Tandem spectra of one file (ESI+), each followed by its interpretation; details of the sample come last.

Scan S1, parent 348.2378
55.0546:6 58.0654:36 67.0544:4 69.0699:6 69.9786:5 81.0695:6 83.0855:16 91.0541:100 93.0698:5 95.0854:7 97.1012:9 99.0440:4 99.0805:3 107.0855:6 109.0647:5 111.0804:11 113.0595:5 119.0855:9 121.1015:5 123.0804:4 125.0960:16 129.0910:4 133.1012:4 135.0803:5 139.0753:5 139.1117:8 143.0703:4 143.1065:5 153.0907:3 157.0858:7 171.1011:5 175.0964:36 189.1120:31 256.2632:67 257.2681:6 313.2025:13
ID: The ion is C17H34NO6+. Confidence 0.98. RT 316 s.
Peak assignments: 55.0546 C4H7+; 69.0699 C5H9+; 81.0695 C6H9+; 83.0855 C6H11+; 91.0541 C7H7+; 93.0698 C7H9+; 95.0854 C7H11+; 97.1012 C7H13+; 107.0855 C8H11+; 109.0647 C7H9O+; 111.0804 C7H11O+; 113.0595 C6H9O2+; 119.0855 C9H11+; 121.1015 C9H13+; 125.0960 C8H13O+; 129.0910 C7H13O2+; 135.0803 C9H11O+; 139.0753 C8H11O2+; 139.1117 C9H15O+; 143.0703 C7H11O3+; 143.1065 C8H15O2+; 157.0858 C8H13O3+ (C9H21NO3 lost); 171.1011 C9H15O3+ (C8H19NO3 lost); 175.0964 C8H15O4+ (C9H19NO2 lost); 189.1120 C9H17O4+ (C8H17NO2 lost)

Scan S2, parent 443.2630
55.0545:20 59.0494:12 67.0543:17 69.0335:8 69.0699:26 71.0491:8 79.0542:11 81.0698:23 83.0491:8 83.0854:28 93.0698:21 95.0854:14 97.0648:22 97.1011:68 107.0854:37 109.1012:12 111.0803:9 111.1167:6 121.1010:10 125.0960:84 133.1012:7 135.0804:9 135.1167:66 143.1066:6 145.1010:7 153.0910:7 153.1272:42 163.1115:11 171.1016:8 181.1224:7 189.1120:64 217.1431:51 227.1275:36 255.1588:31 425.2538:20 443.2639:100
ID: The ion is C23H39O8+. May be an in-source fragment. Confidence 0.93. RT 316 s.
Peak assignments: 55.0545 C4H7+; 59.0494 C3H7O+; 67.0543 C5H7+; 69.0335 C4H5O+; 69.0699 C5H9+; 71.0491 C4H7O+; 79.0542 C6H7+; 81.0698 C6H9+; 83.0491 C5H7O+; 83.0854 C6H11+; 93.0698 C7H9+; 95.0854 C7H11+; 97.0648 C6H9O+; 97.1011 C7H13+; 107.0854 C8H11+; 109.1012 C8H13+; 111.0803 C7H11O+; 111.1167 C8H15+; 121.1010 C9H13+; 125.0960 C8H13O+; 133.1012 C10H13+; 135.0804 C9H11O+; 135.1167 C10H15+; 143.1066 C8H15O2+; 145.1010 C11H13+; 153.0910 C9H13O2+; 153.1272 C10H17O+; 163.1115 C11H15O+; 171.1016 C9H15O3+; 181.1224 C11H17O2+; 189.1120 C9H17O4+; 217.1431 C11H21O4+; 227.1275 C12H19O4+; 255.1588 C14H23O4+ (C9H16O4 lost); 425.2538 C23H37O7+ (H2O lost); 443.2639 precursor

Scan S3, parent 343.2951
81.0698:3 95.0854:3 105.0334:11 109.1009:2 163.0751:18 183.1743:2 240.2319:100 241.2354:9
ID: [M]+ of C19H39N2O3. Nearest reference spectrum Lauramidopropyl betaine, C(CCCCC)CCCCCC(=O)NCCC[N+](C)(C)CC(=O)O; the fit is partial, so an isomer is as likely. The spectrum does not place double bonds or branches. RT 319 s.
Peak assignments: 95.0854 C7H11+; 109.1009 C8H13+; 240.2319 C15H30NO+ (C4H9NO2 lost)

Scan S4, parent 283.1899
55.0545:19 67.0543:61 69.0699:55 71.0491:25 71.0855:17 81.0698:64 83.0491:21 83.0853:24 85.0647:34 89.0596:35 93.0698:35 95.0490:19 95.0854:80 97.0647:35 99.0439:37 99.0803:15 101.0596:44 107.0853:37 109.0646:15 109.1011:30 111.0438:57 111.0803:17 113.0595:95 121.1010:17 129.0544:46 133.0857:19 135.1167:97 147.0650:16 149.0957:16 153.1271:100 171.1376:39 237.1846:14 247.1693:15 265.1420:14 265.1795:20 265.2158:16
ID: The ion is C16H27O4+. Confidence 0.99. RT 327 s.
Peak assignments: 55.0545 C4H7+; 67.0543 C5H7+; 69.0699 C5H9+; 71.0491 C4H7O+; 71.0855 C5H11+; 81.0698 C6H9+; 83.0491 C5H7O+; 83.0853 C6H11+; 85.0647 C5H9O+ (C11H18O3 lost); 93.0698 C7H9+ (C9H18O4 lost); 95.0490 C6H7O+ (C10H20O3 lost); 95.0854 C7H11+ (C9H16O4 lost); 97.0647 C6H9O+ (C10H18O3 lost); 99.0439 C5H7O2+ (C11H20O2 lost); 99.0803 C6H11O+ (C10H16O3 lost); 101.0596 C5H9O2+ (C11H18O2 lost); 107.0853 C8H11+ (C8H16O4 lost); 109.0646 C7H9O+ (C9H18O3 lost); 109.1011 C8H13+ (C8H14O4 lost); 111.0438 C6H7O2+ (C10H20O2 lost); 111.0803 C7H11O+ (C9H16O3 lost); 113.0595 C6H9O2+ (C10H18O2 lost); 121.1010 C9H13+ (C7H14O4 lost); 129.0544 C6H9O3+ (C10H18O lost); 135.1167 C10H15+ (C6H12O4 lost); 147.0650 C6H11O4+ (C10H16 lost); 149.0957 C10H13O+ (C6H14O3 lost); 153.1271 C10H17O+ (C6H10O3 lost); 171.1376 C10H19O2+ (C6H8O2 lost); 237.1846 C15H25O2+ (CH2O2 lost); 247.1693 C16H23O2+ (2 H2O lost); 265.1795 C16H25O3+ (H2O lost)

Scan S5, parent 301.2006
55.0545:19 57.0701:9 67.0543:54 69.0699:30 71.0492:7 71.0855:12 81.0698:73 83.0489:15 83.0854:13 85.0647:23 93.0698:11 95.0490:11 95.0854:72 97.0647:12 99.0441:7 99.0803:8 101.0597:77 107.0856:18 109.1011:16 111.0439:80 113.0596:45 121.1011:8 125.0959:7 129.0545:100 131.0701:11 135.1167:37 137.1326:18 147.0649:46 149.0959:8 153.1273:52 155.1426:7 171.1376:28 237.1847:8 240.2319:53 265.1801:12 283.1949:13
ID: The ion is C16H29O5+. Confidence 0.98. RT 327 s.
Peak assignments: 55.0545 C4H7+; 57.0701 C4H9+; 67.0543 C5H7+; 69.0699 C5H9+; 71.0492 C4H7O+; 71.0855 C5H11+; 81.0698 C6H9+; 83.0489 C5H7O+; 83.0854 C6H11+; 85.0647 C5H9O+; 93.0698 C7H9+; 95.0490 C6H7O+; 95.0854 C7H11+; 97.0647 C6H9O+; 99.0441 C5H7O2+; 99.0803 C6H11O+; 101.0597 C5H9O2+; 107.0856 C8H11+ (C8H18O5 lost); 109.1011 C8H13+ (C8H16O5 lost); 111.0439 C6H7O2+ (C10H22O3 lost); 113.0596 C6H9O2+ (C10H20O3 lost); 121.1011 C9H13+ (C7H16O5 lost); 125.0959 C8H13O+ (C8H16O4 lost); 129.0545 C6H9O3+ (C10H20O2 lost); 131.0701 C6H11O3+ (C10H18O2 lost); 135.1167 C10H15+ (C6H14O5 lost); 137.1326 C10H17+ (C6H12O5 lost); 147.0649 C6H11O4+ (C10H18O lost); 149.0959 C10H13O+ (C6H16O4 lost); 153.1273 C10H17O+ (C6H12O4 lost); 155.1426 C10H19O+ (C6H10O4 lost); 171.1376 C10H19O2+ (C6H10O3 lost); 237.1847 C15H25O2+ (CH2O2 + H2O lost); 265.1801 C16H25O3+ (2 H2O lost)

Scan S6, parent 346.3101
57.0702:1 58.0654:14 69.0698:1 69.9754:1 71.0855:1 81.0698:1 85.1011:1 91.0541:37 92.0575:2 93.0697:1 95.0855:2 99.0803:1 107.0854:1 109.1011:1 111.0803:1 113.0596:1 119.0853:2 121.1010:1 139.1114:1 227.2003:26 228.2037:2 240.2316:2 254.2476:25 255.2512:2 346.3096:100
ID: C23H40NO+; most likely C23H40NO as [M]+. No structure assigned. Confidence 0.95. RT 329 s.
Peak assignments: 58.0654 C3H8N+; 91.0541 C7H7+; 95.0855 C7H11+; 119.0853 C9H11+; 240.2316 C15H30NO+ (C8H10 lost); 254.2476 C16H32NO+ (C7H8 lost); 346.3096 precursor
Candidates for C23H40NO [M]+, with the chance of each: CC(=O)CCCCCCCCCCCC[N+](C)(C)Cc1ccccc1 0.49; none of these 0.51

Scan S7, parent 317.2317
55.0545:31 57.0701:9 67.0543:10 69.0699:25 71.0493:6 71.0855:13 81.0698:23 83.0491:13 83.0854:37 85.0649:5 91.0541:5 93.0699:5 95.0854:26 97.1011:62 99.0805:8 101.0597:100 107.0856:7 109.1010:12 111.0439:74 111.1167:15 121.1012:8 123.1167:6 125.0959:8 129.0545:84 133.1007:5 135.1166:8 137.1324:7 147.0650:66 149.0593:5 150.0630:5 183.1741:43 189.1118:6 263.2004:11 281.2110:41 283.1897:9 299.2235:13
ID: C17H33O5+; most likely C17H32O5 as [M+H]+. No structure assigned. Confidence 0.97. RT 331 s.
Peak assignments: 55.0545 C4H7+; 57.0701 C4H9+; 67.0543 C5H7+; 69.0699 C5H9+; 71.0493 C4H7O+; 71.0855 C5H11+; 81.0698 C6H9+; 83.0491 C5H7O+; 83.0854 C6H11+; 85.0649 C5H9O+; 91.0541 C7H7+; 93.0699 C7H9+; 95.0854 C7H11+; 97.1011 C7H13+; 99.0805 C6H11O+; 101.0597 C5H9O2+; 107.0856 C8H11+; 109.1010 C8H13+; 111.0439 C6H7O2+; 111.1167 C8H15+; 121.1012 C9H13+ (C8H20O5 lost); 123.1167 C9H15+ (C8H18O5 lost); 125.0959 C8H13O+ (C9H20O4 lost); 129.0545 C6H9O3+ (C11H24O2 lost); 133.1007 C10H13+ (C7H20O5 lost); 135.1166 C10H15+ (C7H18O5 lost); 137.1324 C10H17+ (C7H16O5 lost); 147.0650 C6H11O4+ (C11H22O lost); 149.0593 C9H9O2+ (C8H24O3 lost); 183.1741 C12H23O+ (C5H10O4 lost); 189.1118 C9H17O4+ (C8H16O lost); 263.2004 C17H27O2+ (3 H2O lost); 281.2110 C17H29O3+ (2 H2O lost); 283.1897 C16H27O4+ (CH6O lost)

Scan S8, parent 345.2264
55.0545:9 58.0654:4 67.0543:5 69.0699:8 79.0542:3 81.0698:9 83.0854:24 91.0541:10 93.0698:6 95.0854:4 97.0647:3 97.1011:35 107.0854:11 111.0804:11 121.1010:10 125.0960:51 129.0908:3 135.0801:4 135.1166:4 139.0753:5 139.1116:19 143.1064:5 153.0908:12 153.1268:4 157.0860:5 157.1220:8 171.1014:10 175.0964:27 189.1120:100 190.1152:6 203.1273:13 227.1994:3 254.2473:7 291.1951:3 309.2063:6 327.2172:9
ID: C18H33O6+; most likely C18H32O6 as [M+H]+. No structure assigned. Confidence 0.97. RT 332 s.
Peak assignments: 55.0545 C4H7+; 67.0543 C5H7+; 69.0699 C5H9+; 81.0698 C6H9+; 83.0854 C6H11+; 91.0541 C7H7+; 93.0698 C7H9+; 95.0854 C7H11+; 97.1011 C7H13+; 107.0854 C8H11+; 111.0804 C7H11O+; 121.1010 C9H13+; 125.0960 C8H13O+; 135.0801 C9H11O+; 135.1166 C10H15+; 139.0753 C8H11O2+; 139.1116 C9H15O+; 143.1064 C8H15O2+; 153.0908 C9H13O2+ (C9H20O4 lost); 153.1268 C10H17O+ (C8H16O5 lost); 157.0860 C8H13O3+ (C10H20O3 lost); 157.1220 C9H17O2+ (C9H16O4 lost); 171.1014 C9H15O3+ (C9H18O3 lost); 175.0964 C8H15O4+ (C10H18O2 lost); 189.1120 C9H17O4+ (C9H16O2 lost); 203.1273 C10H19O4+ (C8H14O2 lost); 309.2063 C18H29O4+ (2 H2O lost); 327.2172 C18H31O5+ (H2O lost)

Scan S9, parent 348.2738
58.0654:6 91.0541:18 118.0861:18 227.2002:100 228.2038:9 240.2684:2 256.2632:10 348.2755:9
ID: Ion formula probably C18H38NO5+. This ion alone may not settle the call. Confidence 0.60. RT 332 s.
Peak assignments: 91.0541 C7H7+; 227.2002 C14H27O2+ (C4H11NO3 lost); 256.2632 C16H34NO+ (C2H4O4 lost); 348.2755 precursor

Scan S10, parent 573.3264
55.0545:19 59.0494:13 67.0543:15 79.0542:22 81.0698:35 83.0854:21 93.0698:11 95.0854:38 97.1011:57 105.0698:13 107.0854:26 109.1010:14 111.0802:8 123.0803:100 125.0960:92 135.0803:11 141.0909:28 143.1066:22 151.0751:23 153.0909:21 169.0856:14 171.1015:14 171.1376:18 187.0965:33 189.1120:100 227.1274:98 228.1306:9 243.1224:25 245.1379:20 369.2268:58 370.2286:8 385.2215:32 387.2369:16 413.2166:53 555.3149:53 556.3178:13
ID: Ion formula probably C29H49O11+. This ion alone may not settle the call. Confidence 0.67. RT 333 s.
Peak assignments: 55.0545 C4H7+; 59.0494 C3H7O+; 67.0543 C5H7+; 79.0542 C6H7+; 81.0698 C6H9+; 83.0854 C6H11+; 93.0698 C7H9+; 95.0854 C7H11+; 97.1011 C7H13+; 105.0698 C8H9+; 107.0854 C8H11+; 109.1010 C8H13+; 111.0802 C7H11O+; 123.0803 C8H11O+; 125.0960 C8H13O+; 135.0803 C9H11O+; 141.0909 C8H13O2+; 143.1066 C8H15O2+; 151.0751 C9H11O2+; 153.0909 C9H13O2+; 169.0856 C9H13O3+; 171.1015 C9H15O3+; 171.1376 C10H19O2+; 187.0965 C9H15O4+; 189.1120 C9H17O4+; 227.1274 C12H19O4+; 243.1224 C12H19O5+; 245.1379 C12H21O5+; 369.2268 C20H33O6+; 385.2215 C20H33O7+ (C9H16O4 lost); 387.2369 C20H35O7+ (C9H14O4 lost); 413.2166 C21H33O8+ (C8H16O3 lost); 555.3149 C29H47O10+ (H2O lost)

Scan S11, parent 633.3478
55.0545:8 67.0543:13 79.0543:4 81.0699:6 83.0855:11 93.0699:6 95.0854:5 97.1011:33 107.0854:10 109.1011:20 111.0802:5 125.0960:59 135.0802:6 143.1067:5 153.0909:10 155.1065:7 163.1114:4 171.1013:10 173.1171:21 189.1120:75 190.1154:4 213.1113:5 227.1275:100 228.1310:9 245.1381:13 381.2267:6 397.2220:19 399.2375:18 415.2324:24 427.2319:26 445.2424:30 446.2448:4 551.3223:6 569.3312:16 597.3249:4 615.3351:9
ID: Ion formula probably C31H53O13+. This ion alone may not settle the call. Confidence 0.83. RT 333 s.
Peak assignments: 55.0545 C4H7+; 67.0543 C5H7+; 79.0543 C6H7+; 81.0699 C6H9+; 83.0855 C6H11+; 93.0699 C7H9+; 95.0854 C7H11+; 97.1011 C7H13+; 107.0854 C8H11+; 109.1011 C8H13+; 111.0802 C7H11O+; 125.0960 C8H13O+; 135.0802 C9H11O+; 143.1067 C8H15O2+; 153.0909 C9H13O2+; 155.1065 C9H15O2+; 163.1114 C11H15O+; 171.1013 C9H15O3+; 173.1171 C9H17O3+; 189.1120 C9H17O4+; 213.1113 C11H17O4+; 227.1275 C12H19O4+; 245.1381 C12H21O5+; 381.2267 C21H33O6+; 397.2220 C21H33O7+; 399.2375 C21H35O7+; 415.2324 C21H35O8+; 427.2319 C22H35O8+; 445.2424 C22H37O9+ (C9H16O4 lost); 551.3223 C30H47O9+ (CH6O4 lost); 569.3312 C30H49O10+ (CH2O2 + H2O lost); 597.3249 C31H49O11+ (2 H2O lost); 615.3351 C31H51O12+ (H2O lost)

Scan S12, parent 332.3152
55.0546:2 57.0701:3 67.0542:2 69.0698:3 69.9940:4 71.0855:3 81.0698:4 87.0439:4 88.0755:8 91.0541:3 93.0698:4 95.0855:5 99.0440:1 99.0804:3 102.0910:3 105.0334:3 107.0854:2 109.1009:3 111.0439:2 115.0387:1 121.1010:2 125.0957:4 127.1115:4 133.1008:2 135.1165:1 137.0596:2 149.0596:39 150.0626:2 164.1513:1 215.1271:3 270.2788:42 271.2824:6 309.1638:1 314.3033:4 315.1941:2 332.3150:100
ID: Ion formula probably C19H42NO3+. Confidence 0.77. RT 336 s.
Peak assignments: 55.0546 C4H7+; 57.0701 C4H9+; 67.0542 C5H7+; 69.0698 C5H9+; 71.0855 C5H11+; 81.0698 C6H9+; 87.0439 C4H7O2+; 91.0541 C7H7+; 93.0698 C7H9+; 95.0855 C7H11+; 99.0804 C6H11O+; 107.0854 C8H11+; 109.1009 C8H13+; 121.1010 C9H13+; 125.0957 C8H13O+; 127.1115 C8H15O+; 133.1008 C10H13+ (C9H29NO3 lost); 270.2788 C17H36NO+ (C2H6O2 lost); 332.3150 precursor

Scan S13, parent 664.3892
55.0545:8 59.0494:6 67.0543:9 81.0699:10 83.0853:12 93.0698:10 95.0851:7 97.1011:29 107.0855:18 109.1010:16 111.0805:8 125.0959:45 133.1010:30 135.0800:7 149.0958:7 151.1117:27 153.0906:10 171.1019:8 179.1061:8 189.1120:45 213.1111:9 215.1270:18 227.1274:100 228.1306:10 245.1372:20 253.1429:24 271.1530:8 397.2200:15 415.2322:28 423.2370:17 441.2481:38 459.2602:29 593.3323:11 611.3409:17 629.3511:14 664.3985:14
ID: C32H58NO13+; most likely C32H54O13 as [M+NH4]+. No structure assigned. Confidence 0.99. RT 337 s.
Peak assignments: 55.0545 C4H7+; 59.0494 C3H7O+; 67.0543 C5H7+; 81.0699 C6H9+; 83.0853 C6H11+; 93.0698 C7H9+; 95.0851 C7H11+; 97.1011 C7H13+; 107.0855 C8H11+; 109.1010 C8H13+; 111.0805 C7H11O+; 125.0959 C8H13O+; 133.1010 C10H13+; 135.0800 C9H11O+; 149.0958 C10H13O+; 151.1117 C10H15O+; 153.0906 C9H13O2+; 171.1019 C9H15O3+; 179.1061 C11H15O2+; 189.1120 C9H17O4+; 213.1111 C11H17O4+; 215.1270 C11H19O4+; 227.1274 C12H19O4+; 245.1372 C12H21O5+; 253.1429 C14H21O4+; 271.1530 C14H23O5+; 415.2322 C21H35O8+; 441.2481 C23H37O8+; 593.3323 C32H49O10+ (H9NO3 lost); 611.3409 C32H51O11+ (2 H2O + NH3 lost); 629.3511 C32H53O12+ (H2O + NH3 lost)

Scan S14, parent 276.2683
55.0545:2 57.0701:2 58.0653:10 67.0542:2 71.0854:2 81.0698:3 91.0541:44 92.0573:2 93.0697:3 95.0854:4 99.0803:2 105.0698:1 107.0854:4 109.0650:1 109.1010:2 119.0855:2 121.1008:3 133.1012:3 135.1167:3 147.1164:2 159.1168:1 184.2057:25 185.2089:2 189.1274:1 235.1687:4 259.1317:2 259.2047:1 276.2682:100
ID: The ion is C19H34N+. Confidence 1.00. RT 340 s.
Peak assignments: 57.0701 C4H9+; 58.0653 C3H8N+; 67.0542 C5H7+; 71.0854 C5H11+; 81.0698 C6H9+ (C13H25N lost); 91.0541 C7H7+ (C12H27N lost); 93.0697 C7H9+ (C12H25N lost); 95.0854 C7H11+ (C12H23N lost); 107.0854 C8H11+ (C11H23N lost); 109.1010 C8H13+ (C11H21N lost); 121.1008 C9H13+ (C10H21N lost); 133.1012 C10H13+ (C9H21N lost); 135.1167 C10H15+ (C9H19N lost); 147.1164 C11H15+ (C8H19N lost); 184.2057 C12H26N+ (C7H8 lost); 276.2682 precursor

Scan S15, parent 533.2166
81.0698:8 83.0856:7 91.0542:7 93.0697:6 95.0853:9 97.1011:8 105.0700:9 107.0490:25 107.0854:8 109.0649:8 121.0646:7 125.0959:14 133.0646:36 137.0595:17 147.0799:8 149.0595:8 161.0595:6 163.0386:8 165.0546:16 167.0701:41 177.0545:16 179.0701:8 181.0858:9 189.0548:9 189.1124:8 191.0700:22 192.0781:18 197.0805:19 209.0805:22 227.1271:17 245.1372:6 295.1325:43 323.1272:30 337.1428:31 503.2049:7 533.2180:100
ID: Formula only (level 4): ion C31H33O8+; adduct uncertain. RT 341 s.
Peak assignments: 81.0698 C6H9+; 83.0856 C6H11+; 91.0542 C7H7+; 93.0697 C7H9+; 95.0853 C7H11+; 97.1011 C7H13+; 105.0700 C8H9+; 107.0490 C7H7O+; 107.0854 C8H11+; 109.0649 C7H9O+; 121.0646 C8H9O+; 125.0959 C8H13O+; 133.0646 C9H9O+; 137.0595 C8H9O2+; 147.0799 C10H11O+; 149.0595 C9H9O2+; 161.0595 C10H9O2+; 163.0386 C9H7O3+; 165.0546 C9H9O3+; 167.0701 C9H11O3+; 177.0545 C10H9O3+; 179.0701 C10H11O3+; 181.0858 C10H13O3+; 189.0548 C11H9O3+; 189.1124 C9H17O4+; 191.0700 C11H11O3+; 192.0781 C11H12O3+•; 197.0805 C10H13O4+; 209.0805 C11H13O4+; 227.1271 C12H19O4+; 245.1372 C12H21O5+; 295.1325 C19H19O3+; 323.1272 C20H19O4+; 337.1428 C21H21O4+ (C10H12O4 lost); 503.2049 C30H31O7+ (CH2O lost); 533.2180 precursor

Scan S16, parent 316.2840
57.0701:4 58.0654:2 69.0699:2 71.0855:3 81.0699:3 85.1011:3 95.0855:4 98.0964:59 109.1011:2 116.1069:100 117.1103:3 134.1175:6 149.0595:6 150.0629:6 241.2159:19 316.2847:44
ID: C18H38NO3+; most likely C18H37NO3 as [M+H]+. No structure assigned. Likely class: Fatty Acyls. Confidence 0.97. RT 344 s.
Peak assignments: 57.0701 C4H9+; 98.0964 C6H12N+; 116.1069 C6H14NO+; 134.1175 C6H16NO2+ (C12H22O lost); 241.2159 C15H29O2+ (C3H9NO lost); 316.2847 precursor
Candidates for C18H37NO3 [M+H]+, with the chance of each: N,N-bis(2-hydroxypropyl)dodecanamide, CCCCCCCCCCCC(=O)N(CC(C)O)CC(C)O 0.24; none of these 0.76

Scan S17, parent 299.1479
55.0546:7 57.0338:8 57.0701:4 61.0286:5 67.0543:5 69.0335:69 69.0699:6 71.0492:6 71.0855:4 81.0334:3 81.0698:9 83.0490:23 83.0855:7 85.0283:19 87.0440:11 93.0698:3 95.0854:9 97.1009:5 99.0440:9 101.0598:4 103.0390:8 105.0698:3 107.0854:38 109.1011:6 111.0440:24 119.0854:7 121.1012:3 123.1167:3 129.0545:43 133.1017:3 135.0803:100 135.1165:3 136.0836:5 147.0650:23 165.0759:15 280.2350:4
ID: The ion is C15H23O6+. This ion alone may not settle the call. Confidence 0.97. RT 345 s.
Peak assignments: 55.0546 C4H7+; 57.0338 C3H5O+; 61.0286 C2H5O2+; 67.0543 C5H7+; 69.0335 C4H5O+; 69.0699 C5H9+; 71.0492 C4H7O+; 71.0855 C5H11+; 81.0698 C6H9+; 83.0490 C5H7O+; 83.0855 C6H11+; 85.0283 C4H5O2+; 87.0440 C4H7O2+; 95.0854 C7H11+; 97.1009 C7H13+; 99.0440 C5H7O2+; 103.0390 C4H7O3+ (C11H16O3 lost); 107.0854 C8H11+ (C7H12O6 lost); 109.1011 C8H13+ (C7H10O6 lost); 111.0440 C6H7O2+ (C9H16O4 lost); 119.0854 C9H11+ (C6H12O6 lost); 129.0545 C6H9O3+ (C9H14O3 lost); 135.0803 C9H11O+ (C6H12O5 lost); 147.0650 C6H11O4+ (C9H12O2 lost); 165.0759 C6H13O5+ (C9H10O lost)

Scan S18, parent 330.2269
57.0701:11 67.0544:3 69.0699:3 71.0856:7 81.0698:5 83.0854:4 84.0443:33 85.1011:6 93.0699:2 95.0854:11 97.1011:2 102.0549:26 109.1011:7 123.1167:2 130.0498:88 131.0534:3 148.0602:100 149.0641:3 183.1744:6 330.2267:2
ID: [M+H]+, C17H31NO5, CCCCCCCCCCCC(=O)NC(CCC(=O)O)C(=O)O, glutamate dodecanoic acid [level 2] The spectrum does not place double bonds or branches. RT 347 s.
Peak assignments: 57.0701 C4H9+; 67.0544 C5H7+; 69.0699 C5H9+; 71.0856 C5H11+; 81.0698 C6H9+; 83.0854 C6H11+; 84.0443 C4H6NO+; 85.1011 C6H13+; 95.0854 C7H11+; 97.1011 C7H13+; 102.0549 C4H8NO2+; 109.1011 C8H13+; 123.1167 C9H15+; 130.0498 C5H8NO3+; 148.0602 C5H10NO4+ (C12H22O lost); 183.1744 C12H23O+ (C5H9NO4 lost); 330.2267 precursor

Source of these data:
Source given for the study: built environment
Acquired on: Q Exactive
Material: both metal part and wood surrounding (darkish area) surface swab
Extract: 50% ethanol
Setting: research building
Method: C18 positive ESI Q Exactive Plus
Surface location: WomensRestroom_DoorHandle
Dataset: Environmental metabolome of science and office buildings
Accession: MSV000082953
